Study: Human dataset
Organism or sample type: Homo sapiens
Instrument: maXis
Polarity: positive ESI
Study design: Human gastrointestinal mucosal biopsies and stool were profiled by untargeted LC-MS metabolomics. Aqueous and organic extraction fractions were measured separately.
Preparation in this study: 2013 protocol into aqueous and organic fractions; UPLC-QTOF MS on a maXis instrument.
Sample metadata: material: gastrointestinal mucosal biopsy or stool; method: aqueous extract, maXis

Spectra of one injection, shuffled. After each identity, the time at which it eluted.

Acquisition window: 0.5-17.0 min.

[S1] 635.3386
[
171.1125 ... 999 C8H15N2O2+
187.0702 ... 663 C7H11N2O4+
277.1175 ... 532
143.1178 ... 506 C7H15N2O+
166.0858 ... 455 C9H12NO2+
300.1547 ... 420 C13H22N3O5+
284.1945 ... 354
159.0757 ... 254 C6H11N2O3+
465.2331 ... 233 C22H33N4O7+
352.1496 ... 215 C16H22N3O6+
357.1747 ... 206 C15H25N4O6+
442.2643 ... 204 C20H36N5O6+
244.0920 ... 194 C9H14N3O5+
341.2168 ... 185
470.2601 ... 165 C21H36N5O7+
228.1336 ... 157 C10H18N3O3+
255.1327 ... 137
120.0809 ... 130
172.1134 ... 130
231.1119 ... 125 C13H15N2O2+
295.1278 ... 120
329.1796 ... 112
635.3403 ... 110 precursor
102.0551 ... 106 C4H8NO2+
334.1362 ... 104
278.1210 ... 100
443.2703 ... 100
301.1552 ... 92
266.1831 ... 87
227.1385 ... 83 C11H19N2O3+
227.1746 ... 81 C12H23N2O2+
141.0663 ... 80 C6H9N2O2+
471.2628 ... 79
368.2148 ... 77
285.1978 ... 76
313.2228 ... 73 C15H29N4O3+
]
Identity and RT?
Likely formula C30H46N6O9 ([M+H]+, ion C30H47N6O9+). RT = 4.95 min

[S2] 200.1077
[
109.0527 ... 999 C6H7NO+•
106.0655 ... 349 C7H8N+ (C6H6O lost)
108.0457 ... 342
200.1064 ... 295
149.0244 ... 287
110.0547 ... 189
167.0743 ... 157
107.0740 ... 155
166.9793 ... 101
185.0852 ... 93
126.9667 ... 86
164.9632 ... 82
153.0714 ... 65
165.0703 ... 58 C13H9+ (H2O + NH3 lost)
183.1112 ... 55
178.9843 ... 52
115.0609 ... 51
127.0038 ... 49
155.0898 ... 49
157.0814 ... 48
148.9715 ... 47
165.9853 ... 47
166.1857 ... 46
169.0423 ... 46
150.0296 ... 45
182.0919 ... 45
137.9653 ... 44
152.0599 ... 44
177.0483 ... 42
113.9616 ... 41
151.9814 ... 41
156.0904 ... 41
166.0781 ... 41
143.9999 ... 41
159.9720 ... 41
94.9455 ... 40
]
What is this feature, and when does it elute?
Likely formula C13H13NO ([M+H]+, ion C13H14NO+). Class: Benzene and substituted derivatives. RT = 6.69 min.
Structure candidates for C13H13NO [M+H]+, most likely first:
  p-(p-Toluidino)phenol, Cc1ccc(Nc2ccc(O)cc2)cc1, p=24%
  3-(4-methylanilino)phenol, Cc1ccc(Nc2cccc(O)c2)cc1, p=3%
  not listed, p=73%

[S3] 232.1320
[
188.0707 ... 999 C11H10NO2+ (C3H8 lost)
160.0751 ... 429 C10H10NO+ (C4H8O lost)
203.0939 ... 340 C12H13NO2+•
189.0725 ... 292
232.1299 ... 223 precursor
204.0999 ... 165
202.0833 ... 121
175.0963 ... 118
132.0157 ... 109
176.0700 ... 90 C10H10NO2+ (C4H8 lost)
131.0491 ... 87 C9H7O+
188.1118 ... 78
147.0719 ... 77
175.1217 ... 66
158.0835 ... 64
132.0596 ... 63
160.0088 ... 61
201.0364 ... 58
99.9342 ... 56
149.0698 ... 56
187.0233 ... 55
134.0953 ... 55 C9H12N+ (C5H6O2 lost)
146.0573 ... 55
175.0650 ... 55
150.0679 ... 54
163.9527 ... 54
176.9097 ... 54
111.9998 ... 51
149.0250 ... 51
114.0921 ... 50 C6H12NO+
163.0149 ... 50
168.0555 ... 50
148.0876 ... 50
161.0821 ... 49
174.1000 ... 48
218.1143 ... 48
]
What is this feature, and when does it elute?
Composition C14H18NO2+; not identified further. RT = 7.13 min.
Structure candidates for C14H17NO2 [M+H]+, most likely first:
  7-Diethylamino-4-methylcoumarin, CCN(CC)c1ccc2c(C)cc(=O)oc2c1, p=11%
  not listed, p=89%

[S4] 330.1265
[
182.0628 ... 999 C9H12NOS+ (*SCc1ncc(C)c(OC)c1C)
150.0909 ... 394 C9H12NO+ (*Cc1ncc(C)c(OC)c1C)
149.0704 ... 365 C8H9N2O+ (*c1nc2cc(OC)ccc2[nH]1)
120.0806 ... 318
136.0747 ... 173 C8H10NO+ (*c1ncc(C)c(OC)c1C)
151.0981 ... 141 C9H13NO+•
297.1457 ... 130 C17H19N3O2+•
330.1255 ... 124 precursor
183.0661 ... 85
134.0472 ... 56
168.1014 ... 54 C9H14NO2+
166.0305 ... 51 C8H8NOS+
121.0860 ... 46
282.1215 ... 36 C16H16N3O2+ (CH4S lost)
298.1484 ... 32
184.0597 ... 30
]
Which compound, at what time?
[M+H]+, C17H19N3O2S, n1cc(C)c(OC)c(C)c1CSc1nc2cc(OC)ccc2[nH]1, Ufiprazole [level 2]. Class: Organoheterocyclic compounds / Benzimidazoles. RT = 4.39 min

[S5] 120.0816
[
103.0544 ... 999 C8H7+ (NH3 lost)
91.0549 ... 250 C7H7+ (CH3N lost)
120.0808 ... 193
104.0578 ... 166
118.0637 ... 153
102.0463 ... 73
117.0564 ... 57
82.9065 ... 54
118.0904 ... 48
92.0600 ... 45
107.0675 ... 42
94.0714 ... 32
]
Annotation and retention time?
Composition C8H10N+; not identified further. RT = 0.54 min

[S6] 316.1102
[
168.0472 ... 999 C8H10NOS+ (*SCc1[nH]cc(C)c(=O)c1C)
149.0702 ... 821 C8H9N2O+ (*c1nc2cc(OC)ccc2[nH]1)
136.0751 ... 630 C8H10NO+ (*Cc1[nH]cc(C)c(=O)c1C)
137.0824 ... 358 C8H11NO+•
283.1303 ... 239 C16H17N3O2+•
134.0472 ... 203 C7H6N2O+•
316.1113 ... 200 precursor
150.0719 ... 137
181.0414 ... 117 C8H9N2OS+ (*Sc1nc2cc(OC)ccc2[nH]1)
169.0497 ... 97
268.1057 ... 76 C15H14N3O2+ (CH4S lost)
108.0802 ... 70 C7H10N+
284.1332 ... 62
140.0503 ... 49
120.0803 ... 43
154.0849 ... 40
282.1231 ... 37 C16H16N3O2+ (H2S lost)
109.0879 ... 34
180.0327 ... 33
]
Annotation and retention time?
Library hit: Omeprazole 4-desmethylthioether; C16H17N3O2S; [M+H]+; c12ccc(OC)cc1nc(SCc1[nH]cc(C)c(=O)c1C)[nH]2. No standard was run, so an isomer is possible. Compound class: Organoheterocyclic compounds / Benzimidazoles. RT = 3.52 min

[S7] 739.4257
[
568.3445 ... 999
129.1018 ... 390
256.1619 ... 362 C13H20F2N3+
569.3472 ... 316
226.1556 ... 309 C11H20N3O2+
667.4123 ... 246
213.0850 ... 228
328.1685 ... 222
120.0791 ... 215
471.2905 ... 211
215.1345 ... 181
185.0915 ... 176 C6H11N5O2+•
229.1003 ... 157
524.2668 ... 157 C33H35FN3O2+
101.0700 ... 157 C4H9N2O+
141.1006 ... 147
325.1882 ... 145
211.1414 ... 140
275.1701 ... 140 C12H19N8+
217.0805 ... 139 C14H11F2+
266.1226 ... 138
725.4177 ... 136
187.1064 ... 134
216.0979 ... 134 C9H10N7+
427.2364 ... 134
183.1456 ... 132
143.0813 ... 126 C6H11N2O2+
153.1043 ... 125
227.1017 ... 125 C11H11N6+
284.1662 ... 125 C13H20F2N5+
243.1346 ... 123
394.2476 ... 122 C24H32N3O2+
284.1228 ... 121
351.2011 ... 121 C18H23N8+
562.3389 ... 121
201.1230 ... 120
]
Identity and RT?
Best formula C42H52F2N8O2 as [M+H]+; not identified further. RT = 4.71 min

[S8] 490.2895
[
431.2137 ... 999 C19H37NaO7P+ (C3H9N lost)
285.2459 ... 397 C20H31N+•
184.0705 ... 278
490.2906 ... 232 precursor
432.2146 ... 215
176.9890 ... 185
146.9879 ... 183
104.1064 ... 175 C5H14NO+
286.2467 ... 152
177.0525 ... 114
64.9484 ... 108
133.0568 ... 107
159.0321 ... 107
149.0298 ... 104
175.0428 ... 101
242.0676 ... 101
279.1584 ... 99
359.0353 ... 98
177.0260 ... 95
231.0621 ... 95
337.8437 ... 93
446.9633 ... 93
246.9724 ... 92
265.1735 ... 92
355.2076 ... 92
364.6692 ... 89
133.0752 ... 88
248.8816 ... 88
350.1718 ... 88
383.9383 ... 88
195.2280 ... 86
318.0691 ... 86
365.9229 ... 86
429.9902 ... 86
283.9882 ... 85
105.1022 ... 83
]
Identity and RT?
Lipid LPC 14:0 (C22H46NO7P, [M+Na]+); chains and positions are not fixed. RT = 7.92 min

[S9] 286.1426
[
201.0529 ... 999 C12H9O3+ (C5H11N lost)
115.0536 ... 384 C9H7+
135.0442 ... 363 C8H7O2+
171.0435 ... 214 C11H7O2+
173.0582 ... 166 C11H9O2+
202.0573 ... 163
286.1461 ... 147 precursor
143.0505 ... 122
149.0211 ... 88
159.0435 ... 81 C10H7O2+
202.0946 ... 76
88.0760 ... 75 C4H10NO+
105.0370 ... 70
171.0968 ... 65
166.0412 ... 65
191.8763 ... 65
93.9867 ... 64
172.0993 ... 64
128.0783 ... 62
207.0343 ... 60
147.0587 ... 59
133.0692 ... 56
177.0022 ... 56
284.2930 ... 55
155.9737 ... 54
215.1068 ... 54 C14H15O2+ (C3H5NO lost)
127.0568 ... 52
124.0810 ... 51
151.0923 ... 51
195.0140 ... 51
130.9830 ... 50
145.0696 ... 49
160.0565 ... 49
179.0151 ... 47
172.0445 ... 46
185.0247 ... 46
]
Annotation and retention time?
Composition C17H20NO3+; not identified further. Class: Benzodioxoles. RT = 7.31 min

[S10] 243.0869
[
172.0860 ... 999 C10H10N3+ (C2HNO2 lost)
198.0652 ... 769 C11H8N3O+ (CH3NO lost)
130.0638 ... 347 C9H8N+
170.0698 ... 296 C10H8N3+ (C2H3NO2 lost)
243.0856 ... 255 precursor
199.0698 ... 244
200.0812 ... 205 C11H10N3O+ (HNCO lost)
157.0641 ... 172
197.0818 ... 161 C11H9N4+ (CH2O2 lost)
216.0756 ... 156 C11H10N3O2+ (HCN lost)
118.0658 ... 146 C8H8N+
145.0748 ... 123 C9H9N2+ (C3H2N2O2 lost)
112.0900 ... 105
181.9389 ... 94
225.0792 ... 92
112.0502 ... 88
141.9714 ... 88
134.0605 ... 87
156.0558 ... 87
171.0716 ... 85
198.0175 ... 84
221.9973 ... 84
119.0839 ... 81
149.0952 ... 79
217.0787 ... 76
189.0150 ... 67
202.0633 ... 67
203.0449 ... 66
103.0515 ... 63
143.0606 ... 63
175.0847 ... 63
215.9178 ... 63
173.0881 ... 62
202.0322 ... 61
55.9611 ... 58
146.0839 ... 58
]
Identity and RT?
Tentative: lumichrome (C12H10N4O2, [M+H]+), Cc1cc2nc3[nH]c(=O)[nH]c(=O)c3nc2cc1C, or a close isomer. Class: Pteridines and derivatives. RT = 4.08 min
